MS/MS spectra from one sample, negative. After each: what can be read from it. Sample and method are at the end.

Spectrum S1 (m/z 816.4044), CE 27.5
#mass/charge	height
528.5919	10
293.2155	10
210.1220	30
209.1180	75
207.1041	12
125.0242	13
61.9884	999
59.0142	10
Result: No confident match or formula.

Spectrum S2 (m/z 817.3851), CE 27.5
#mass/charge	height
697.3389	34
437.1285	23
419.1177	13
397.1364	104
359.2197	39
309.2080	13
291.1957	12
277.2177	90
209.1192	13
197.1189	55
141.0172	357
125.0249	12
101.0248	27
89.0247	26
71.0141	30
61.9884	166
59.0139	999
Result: No annotation.

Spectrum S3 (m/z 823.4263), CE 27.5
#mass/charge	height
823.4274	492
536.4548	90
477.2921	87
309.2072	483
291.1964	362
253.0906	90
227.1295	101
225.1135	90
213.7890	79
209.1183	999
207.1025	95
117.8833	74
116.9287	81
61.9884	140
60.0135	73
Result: Unknown.

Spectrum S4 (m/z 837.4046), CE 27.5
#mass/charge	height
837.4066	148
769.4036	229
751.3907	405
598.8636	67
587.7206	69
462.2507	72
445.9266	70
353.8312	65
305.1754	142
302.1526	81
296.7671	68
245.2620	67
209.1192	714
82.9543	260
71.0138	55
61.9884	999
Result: Not annotated.

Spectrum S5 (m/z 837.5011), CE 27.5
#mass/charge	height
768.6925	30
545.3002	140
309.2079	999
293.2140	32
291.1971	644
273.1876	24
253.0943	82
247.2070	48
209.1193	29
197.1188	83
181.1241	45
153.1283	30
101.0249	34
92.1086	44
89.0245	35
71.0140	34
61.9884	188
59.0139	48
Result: No annotation.

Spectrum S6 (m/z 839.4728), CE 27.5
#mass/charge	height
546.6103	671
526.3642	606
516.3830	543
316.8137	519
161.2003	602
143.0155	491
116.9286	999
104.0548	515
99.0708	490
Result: Unassigned.

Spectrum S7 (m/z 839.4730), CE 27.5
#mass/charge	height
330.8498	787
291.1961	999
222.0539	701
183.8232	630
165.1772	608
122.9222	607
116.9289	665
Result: No confident match or formula.

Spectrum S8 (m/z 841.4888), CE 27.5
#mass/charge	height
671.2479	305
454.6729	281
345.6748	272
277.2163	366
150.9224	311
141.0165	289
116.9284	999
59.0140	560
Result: Unknown.

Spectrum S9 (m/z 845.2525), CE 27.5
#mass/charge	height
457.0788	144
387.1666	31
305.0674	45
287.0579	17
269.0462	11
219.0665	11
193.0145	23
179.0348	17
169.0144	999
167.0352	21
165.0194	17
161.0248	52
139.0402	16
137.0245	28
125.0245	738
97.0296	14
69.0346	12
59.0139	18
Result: No confident match or formula.

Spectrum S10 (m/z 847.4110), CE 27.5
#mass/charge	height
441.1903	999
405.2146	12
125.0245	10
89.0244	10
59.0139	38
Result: No annotation.

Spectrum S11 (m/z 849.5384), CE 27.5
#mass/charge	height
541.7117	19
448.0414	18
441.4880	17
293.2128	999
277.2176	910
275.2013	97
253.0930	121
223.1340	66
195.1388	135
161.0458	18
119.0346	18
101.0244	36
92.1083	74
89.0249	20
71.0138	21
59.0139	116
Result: Unassigned.

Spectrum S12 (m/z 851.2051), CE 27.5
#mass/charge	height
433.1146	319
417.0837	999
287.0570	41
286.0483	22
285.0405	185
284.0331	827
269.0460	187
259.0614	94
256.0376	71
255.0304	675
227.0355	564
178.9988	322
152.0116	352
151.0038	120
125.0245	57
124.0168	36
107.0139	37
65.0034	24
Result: Not annotated.

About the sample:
Study organism: Cercis glabra
Mass spectrometer: Q Exactive
Project: Reference metabolome of Cercis glabra, several tissues, redundant spectra removed
